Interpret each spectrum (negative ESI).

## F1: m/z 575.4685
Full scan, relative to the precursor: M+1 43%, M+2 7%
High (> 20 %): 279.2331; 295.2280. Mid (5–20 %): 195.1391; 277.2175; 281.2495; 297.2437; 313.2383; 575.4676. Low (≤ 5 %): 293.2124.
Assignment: Composition C36H63O5-; not identified further. Class: Fatty Acyls. It comes off at 9.3 min. Energy setting: 30.
Annotated peaks: 195.1391: C12H19O2-; 277.2175: C18H29O2-; 279.2331: C18H31O2-; 281.2495: C18H33O2-; 293.2124: C18H29O3-; 295.2280: C18H31O3-; 297.2437: C18H33O3-; 313.2383: C18H33O4-; 575.4676: C36H63O5- (precursor)

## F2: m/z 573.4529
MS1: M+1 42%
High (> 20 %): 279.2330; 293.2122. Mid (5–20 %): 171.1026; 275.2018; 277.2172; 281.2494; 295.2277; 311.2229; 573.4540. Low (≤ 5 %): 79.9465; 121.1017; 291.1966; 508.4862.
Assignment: Level 3: related to *OC(C=CCCCCCC)CCCCCCC(=O)O with * = one 18:2 acyl chain, with +C2H2O (+42.0106 Da). (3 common, 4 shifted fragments) Ion C36H61O5-, neutral C36H62O5. The link is tentative. It comes off at 9.3 min. Energy setting: 30.
Annotated peaks: 275.2018: C18H27O2-; 277.2172: C18H29O2-; 279.2330: C18H31O2-; 291.1966: C18H27O3-; 293.2122: C18H29O3-; 295.2277: C18H31O3-; 311.2229: C18H31O4-; 573.4540: C36H61O5- (precursor)

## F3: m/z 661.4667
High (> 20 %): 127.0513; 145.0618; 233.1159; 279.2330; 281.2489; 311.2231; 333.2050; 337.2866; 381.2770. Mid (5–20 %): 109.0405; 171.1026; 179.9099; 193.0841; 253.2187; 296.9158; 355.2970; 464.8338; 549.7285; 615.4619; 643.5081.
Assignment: Composition C37H66NaO8-; not identified further. Class: Fatty Acyls. This ion alone may not settle the call. It comes off at 9.3 min. Energy setting: 30.
Annotated peaks: 171.1026: C9H15O3-; 193.0841: C9H14NaO3-; 233.1159: C12H18NaO3-; 253.2187: C16H29O2-; 279.2330: C18H31O2-; 281.2489: C18H33O2-; 311.2231: C18H31O4-; 355.2970: C23H40NaO-; 381.2770: C24H38NaO2-; 615.4619: C36H64NaO6- loss of CH2O2

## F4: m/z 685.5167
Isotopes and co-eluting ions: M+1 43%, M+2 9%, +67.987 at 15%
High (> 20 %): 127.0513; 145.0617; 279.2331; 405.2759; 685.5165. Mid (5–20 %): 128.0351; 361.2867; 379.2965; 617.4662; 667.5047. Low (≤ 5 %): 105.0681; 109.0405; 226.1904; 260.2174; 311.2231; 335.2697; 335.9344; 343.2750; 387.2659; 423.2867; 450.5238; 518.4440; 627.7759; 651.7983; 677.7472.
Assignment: Composition C41H69N2O6-; not identified further. Class: Carboxylic acids and derivatives. It comes off at 9.3 min. Energy setting: 30.
Annotated peaks: 109.0405: C5H5N2O-; 127.0513: C5H7N2O2-; 128.0351: C5H6NO3-; 145.0617: C5H9N2O3-; 279.2331: C18H31O2-; 311.2231: C18H31O4-; 335.2697: C20H35N2O2-; 343.2750: C22H35N2O-; 361.2867: C22H37N2O2-; 379.2965: C22H39N2O3-; 387.2659: C23H35N2O3-; 405.2759: C23H37N2O4-; 423.2867: C23H39N2O5-; 518.4440: C29H60NO6-; 667.5047: C41H67N2O5- loss of H2O; 685.5165: C41H69N2O6- (precursor)

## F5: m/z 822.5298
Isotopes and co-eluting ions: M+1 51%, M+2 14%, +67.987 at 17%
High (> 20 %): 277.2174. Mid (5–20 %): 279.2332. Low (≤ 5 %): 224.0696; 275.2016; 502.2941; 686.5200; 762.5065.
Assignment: Fragments are those of a phosphatidylcholine. Mass fits PC 18:3_18:3, C44H76NO8P, as [M+HCOO]-. It comes off at 9.3 min. Energy setting: 30.
Annotated peaks: 277.2174: C18H29O2-; 279.2332: C18H31O2-; 502.2941: C25H45NO7P-

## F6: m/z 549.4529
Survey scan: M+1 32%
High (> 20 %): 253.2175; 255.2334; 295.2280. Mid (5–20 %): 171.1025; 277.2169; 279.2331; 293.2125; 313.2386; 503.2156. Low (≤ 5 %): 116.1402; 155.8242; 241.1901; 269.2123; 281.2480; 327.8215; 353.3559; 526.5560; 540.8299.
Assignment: Composition C34H61O5-; not identified further. It comes off at 9.3 min. Energy setting: 30.
Annotated peaks: 171.1025: C9H15O3-; 253.2175: C16H29O2-; 255.2334: C16H31O2-; 269.2123: C16H29O3-; 277.2169: C18H29O2-; 279.2331: C18H31O2-; 293.2125: C18H29O3-; 295.2280: C18H31O3-; 313.2386: C18H33O4-

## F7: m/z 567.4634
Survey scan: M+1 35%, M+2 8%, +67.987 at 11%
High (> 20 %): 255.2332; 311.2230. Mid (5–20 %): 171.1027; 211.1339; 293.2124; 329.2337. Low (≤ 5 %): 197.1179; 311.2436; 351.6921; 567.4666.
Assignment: Composition C34H63O6-; not identified further. Class: Fatty Acyls. It comes off at 9.3 min. Energy setting: 30.
Annotated peaks: 171.1027: C9H15O3-; 211.1339: C12H19O3-; 255.2332: C16H31O2-; 293.2124: C18H29O3-; 311.2230: C18H31O4-; 329.2337: C18H33O5-; 567.4666: C34H63O6- (precursor)

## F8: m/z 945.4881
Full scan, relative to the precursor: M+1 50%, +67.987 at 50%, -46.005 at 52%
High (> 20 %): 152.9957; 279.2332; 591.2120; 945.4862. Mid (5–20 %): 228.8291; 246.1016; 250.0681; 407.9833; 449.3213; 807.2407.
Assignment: Composition C45H80NaO15P2-; not identified further. Class: Glycerophospholipids. This ion alone may not settle the call. It comes off at 9.3 min. Energy setting: 30.
Annotated peaks: 279.2332: C18H31O2-; 945.4862: C45H80NaO15P2- (precursor)

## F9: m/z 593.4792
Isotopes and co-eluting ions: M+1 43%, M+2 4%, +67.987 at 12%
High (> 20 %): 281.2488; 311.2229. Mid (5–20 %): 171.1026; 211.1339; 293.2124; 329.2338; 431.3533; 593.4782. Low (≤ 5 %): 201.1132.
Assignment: Composition C36H65O6-; not identified further. It comes off at 9.4 min. Energy setting: 30.
Annotated peaks: 171.1026: C9H15O3-; 211.1339: C12H19O3-; 281.2488: C18H33O2-; 293.2124: C18H29O3-; 311.2229: C18H31O4-; 329.2338: C18H33O5-; 431.3533: C28H47O3-; 593.4782: C36H65O6- (precursor)

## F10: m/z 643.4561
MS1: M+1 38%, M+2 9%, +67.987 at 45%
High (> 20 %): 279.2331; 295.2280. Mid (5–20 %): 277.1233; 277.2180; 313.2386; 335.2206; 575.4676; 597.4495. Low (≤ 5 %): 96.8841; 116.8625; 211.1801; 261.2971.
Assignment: Composition C37H64NaO7-; not identified further. Class: Fatty Acyls. This ion alone may not settle the call. It comes off at 9.4 min. Energy setting: 30.
Annotated peaks: 277.1233: C19H17O2-; 277.2180: C18H29O2-; 279.2331: C18H31O2-; 295.2280: C18H31O3-; 313.2386: C18H33O4-; 335.2206: C18H32NaO4-; 597.4495: C36H62NaO5- loss of CH2O2

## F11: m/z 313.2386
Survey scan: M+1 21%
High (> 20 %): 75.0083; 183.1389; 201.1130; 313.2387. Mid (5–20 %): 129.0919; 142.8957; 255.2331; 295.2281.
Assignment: Composition C18H33O4-; not identified further. Class: Fatty Acyls. It comes off at 9.4 min. Energy setting: 30.
Annotated peaks: 75.0083: C2H3O3-; 129.0919: C7H13O2-; 183.1389: C11H19O2-; 201.1130: C10H17O4-; 255.2331: C16H31O2- loss of C2H2O2; 295.2281: C18H31O3- loss of H2O; 313.2387: C18H33O4- (precursor)

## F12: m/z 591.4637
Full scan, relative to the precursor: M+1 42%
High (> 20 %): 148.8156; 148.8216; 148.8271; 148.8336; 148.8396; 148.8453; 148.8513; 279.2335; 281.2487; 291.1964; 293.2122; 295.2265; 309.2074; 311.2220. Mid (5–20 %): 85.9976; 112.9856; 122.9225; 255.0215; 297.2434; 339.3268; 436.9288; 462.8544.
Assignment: Composition C36H63O6-; not identified further. Class: Fatty Acyls. It comes off at 9.4 min. Energy setting: 30.
Annotated peaks: 279.2335: C18H31O2-; 281.2487: C18H33O2-; 291.1964: C18H27O3-; 293.2122: C18H29O3-; 295.2265: C18H31O3-; 297.2434: C18H33O3-; 309.2074: C18H29O4-; 311.2220: C18H31O4-; 339.3268: C22H43O2-

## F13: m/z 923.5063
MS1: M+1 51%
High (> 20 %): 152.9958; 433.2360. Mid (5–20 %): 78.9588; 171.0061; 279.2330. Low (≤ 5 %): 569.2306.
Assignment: [M-H]- of C45H82O15P2. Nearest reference: *OCC(O)COP(=O)(O)OCC(O)COP(=O)(O)OCC(O)CO* with * = 2 chains, 36:4 in total; the fit is partial. Only the total of carbons and double bonds is known. It comes off at 9.4 min. Energy setting: 30.
Annotated peaks: 78.9588: O3P-; 152.9958: C3H6O5P-; 171.0061: C3H8O6P-; 279.2330: C18H31O2-

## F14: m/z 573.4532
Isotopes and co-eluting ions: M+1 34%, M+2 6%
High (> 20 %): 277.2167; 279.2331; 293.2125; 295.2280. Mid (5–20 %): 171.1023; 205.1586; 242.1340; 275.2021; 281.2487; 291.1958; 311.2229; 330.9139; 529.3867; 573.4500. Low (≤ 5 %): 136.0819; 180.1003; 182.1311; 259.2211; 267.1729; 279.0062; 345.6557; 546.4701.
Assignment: Composition C36H61O5-; not identified further. Class: Fatty Acyls. It comes off at 9.4 min. Energy setting: 30.
Annotated peaks: 171.1023: C9H15O3-; 205.1586: C14H21O-; 275.2021: C18H27O2-; 277.2167: C18H29O2-; 279.2331: C18H31O2-; 281.2487: C18H33O2-; 291.1958: C18H27O3-; 293.2125: C18H29O3-; 295.2280: C18H31O3-; 311.2229: C18H31O4-; 529.3867: C33H53O5- loss of C3H8; 573.4500: C36H61O5- (precursor)

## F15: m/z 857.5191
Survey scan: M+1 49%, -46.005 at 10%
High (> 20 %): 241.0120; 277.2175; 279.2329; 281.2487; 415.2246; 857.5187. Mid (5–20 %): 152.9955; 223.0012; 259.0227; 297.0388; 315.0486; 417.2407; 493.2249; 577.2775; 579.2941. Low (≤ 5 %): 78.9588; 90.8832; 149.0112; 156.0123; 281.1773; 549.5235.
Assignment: Fragments are those of a phosphatidylinositol. Mass fits PI 18:2_18:2, C45H79O13P, as [M-H]-. It comes off at 9.4 min. Energy setting: 30.
Annotated peaks: 78.9588: O3P-; 152.9955: C3H6O5P-; 223.0012: C6H8O7P-; 241.0120: C6H10O8P-; 259.0227: C6H12O9P-; 277.2175: C18H29O2-; 279.2329: C18H31O2-; 281.1773: C16H25O4-; 281.2487: C18H33O2-; 315.0486: C9H16O10P-; 415.2246: C21H36O6P-; 417.2407: C21H38O6P-; 549.5235: C36H69O3-; 577.2775: C27H46O11P-; 579.2941: C27H48O11P-; 857.5187: C45H78O13P- (precursor)

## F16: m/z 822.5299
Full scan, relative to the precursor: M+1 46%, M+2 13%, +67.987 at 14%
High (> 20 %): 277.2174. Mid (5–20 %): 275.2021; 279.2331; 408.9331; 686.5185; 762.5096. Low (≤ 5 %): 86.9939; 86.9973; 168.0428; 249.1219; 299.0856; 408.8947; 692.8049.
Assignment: Fragments are those of a phosphatidylcholine. Mass fits PC 18:3_18:3, C44H76NO8P, as [M+HCOO]-. It comes off at 9.5 min. Energy setting: 30.
Annotated peaks: 275.2021: C18H27O2-; 277.2174: C18H29O2-; 279.2331: C18H31O2-; 762.5096: C43H73NO8P- loss of C2H4O2

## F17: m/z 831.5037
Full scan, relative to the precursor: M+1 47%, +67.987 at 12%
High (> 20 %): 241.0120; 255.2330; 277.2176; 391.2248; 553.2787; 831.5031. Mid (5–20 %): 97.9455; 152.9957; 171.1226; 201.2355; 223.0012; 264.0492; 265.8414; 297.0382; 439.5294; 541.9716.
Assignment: Level 3: PI 16:0_18:3 | C43H77O13P | [M-H]-. It comes off at 9.5 min. Energy setting: 30.
Annotated peaks: 152.9957: C3H6O5P-; 223.0012: C6H8O7P-; 241.0120: C6H10O8P-; 255.2330: C16H31O2-; 264.0492: C9H12O9-•; 277.2176: C18H29O2-; 297.0382: C9H14O9P-; 391.2248: C19H36O6P-; 553.2787: C25H46O11P-; 831.5031: C43H76O13P- (precursor)

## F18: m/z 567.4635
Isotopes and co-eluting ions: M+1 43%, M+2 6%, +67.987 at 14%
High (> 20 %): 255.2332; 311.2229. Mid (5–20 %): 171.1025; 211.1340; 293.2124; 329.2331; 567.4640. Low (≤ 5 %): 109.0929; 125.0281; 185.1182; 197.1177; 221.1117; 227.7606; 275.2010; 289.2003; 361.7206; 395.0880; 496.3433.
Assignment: Composition C34H63O6-; not identified further. Class: Fatty Acyls. It comes off at 9.5 min. Energy setting: 30.
Annotated peaks: 171.1025: C9H15O3-; 211.1340: C12H19O3-; 255.2332: C16H31O2-; 293.2124: C18H29O3-; 311.2229: C18H31O4-; 329.2331: C18H33O5-; 567.4640: C34H63O6- (precursor)

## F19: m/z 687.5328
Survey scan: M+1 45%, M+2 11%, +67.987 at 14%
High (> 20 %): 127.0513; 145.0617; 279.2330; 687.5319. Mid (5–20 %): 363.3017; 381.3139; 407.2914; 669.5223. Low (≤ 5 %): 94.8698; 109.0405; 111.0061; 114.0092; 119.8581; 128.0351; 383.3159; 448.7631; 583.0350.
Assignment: C41H71N2O6-; most likely C41H72N2O6 as [M-H]-. No structure assigned. Class: Carboxylic acids and derivatives. It comes off at 9.5 min. Energy setting: 30.
Annotated peaks: 109.0405: C5H5N2O-; 127.0513: C5H7N2O2-; 128.0351: C5H6NO3-; 145.0617: C5H9N2O3-; 279.2330: C18H31O2-; 363.3017: C22H39N2O2-; 407.2914: C23H39N2O4-; 669.5223: C41H69N2O5- loss of H2O; 687.5319: C41H71N2O6- (precursor)
Structure candidates for C41H72N2O6 [M-H]-, most likely first: 6% CCCCCC=CCC=CCCCCCCCC(=O)OC(CC=CCCCCCCCC(=O)NC(CCC(N)=O)C(=O)O)CCCCCC (in silico); 5% CCCCCC=CCC=CCCCCCCCC(=O)OCCCCCCCCC=CCCCCCCCC(=O)NC(CCC(N)=O)C(=O)O (in silico); 3% CCCCCC=CCC=CCCCCCCCC(=O)OC(C)CCCCCCC=CCCCCCCCC(=O)NC(CCC(N)=O)C(=O)O (in silico); 86% none of these

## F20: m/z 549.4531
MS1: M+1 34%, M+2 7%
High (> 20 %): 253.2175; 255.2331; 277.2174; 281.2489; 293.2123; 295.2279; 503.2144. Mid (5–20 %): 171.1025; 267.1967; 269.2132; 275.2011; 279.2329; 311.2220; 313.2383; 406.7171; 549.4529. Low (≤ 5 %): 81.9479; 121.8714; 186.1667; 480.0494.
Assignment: C34H61O5-; most likely C34H62O5 as [M-H]-. No structure assigned. Class: Fatty Acyls. It comes off at 9.5 min. Energy setting: 30.
Annotated peaks: 171.1025: C9H15O3-; 253.2175: C16H29O2-; 255.2331: C16H31O2-; 267.1967: C16H27O3-; 269.2132: C16H29O3-; 275.2011: C18H27O2-; 277.2174: C18H29O2-; 279.2329: C18H31O2-; 281.2489: C18H33O2-; 293.2123: C18H29O3-; 295.2279: C18H31O3-; 311.2220: C18H31O4-; 313.2383: C18H33O4-; 549.4529: C34H61O5- (precursor)

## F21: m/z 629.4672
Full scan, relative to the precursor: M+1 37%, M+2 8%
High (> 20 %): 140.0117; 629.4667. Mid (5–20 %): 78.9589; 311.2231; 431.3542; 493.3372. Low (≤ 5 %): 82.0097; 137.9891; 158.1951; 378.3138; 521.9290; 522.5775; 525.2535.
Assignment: C34H66N2O6P-; most likely C34H67N2O6P as [M-H]-. No structure assigned. Class: Organic phosphoric acids and derivatives. It comes off at 9.5 min. Energy setting: 30.
Annotated peaks: 78.9589: O3P-; 140.0117: C2H7NO4P-; 378.3138: C20H45NO3P-; 431.3542: C28H47O3-; 629.4667: C34H66N2O6P- (precursor)

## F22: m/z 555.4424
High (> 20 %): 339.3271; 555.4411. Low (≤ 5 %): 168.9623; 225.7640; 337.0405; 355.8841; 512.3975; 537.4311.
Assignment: Composition C36H59O4-; not identified further. This ion alone may not settle the call. It comes off at 9.5 min. Energy setting: 30.
Annotated peaks: 339.3271: C22H43O2-; 537.4311: C36H57O3- loss of H2O; 555.4411: C36H59O4- (precursor)

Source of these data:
Organism or sample type: Helicoverpa armigera
Acquired on: Thermo Fusion Tribrid Orbitrap
Study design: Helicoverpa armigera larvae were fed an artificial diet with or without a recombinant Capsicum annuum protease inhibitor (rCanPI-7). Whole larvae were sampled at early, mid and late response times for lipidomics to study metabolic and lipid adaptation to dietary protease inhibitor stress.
Time: late response (48 h)
Medium: artificial diet
Method: negative mode
Treatment: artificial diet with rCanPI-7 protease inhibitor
Material: whole larvae
Study: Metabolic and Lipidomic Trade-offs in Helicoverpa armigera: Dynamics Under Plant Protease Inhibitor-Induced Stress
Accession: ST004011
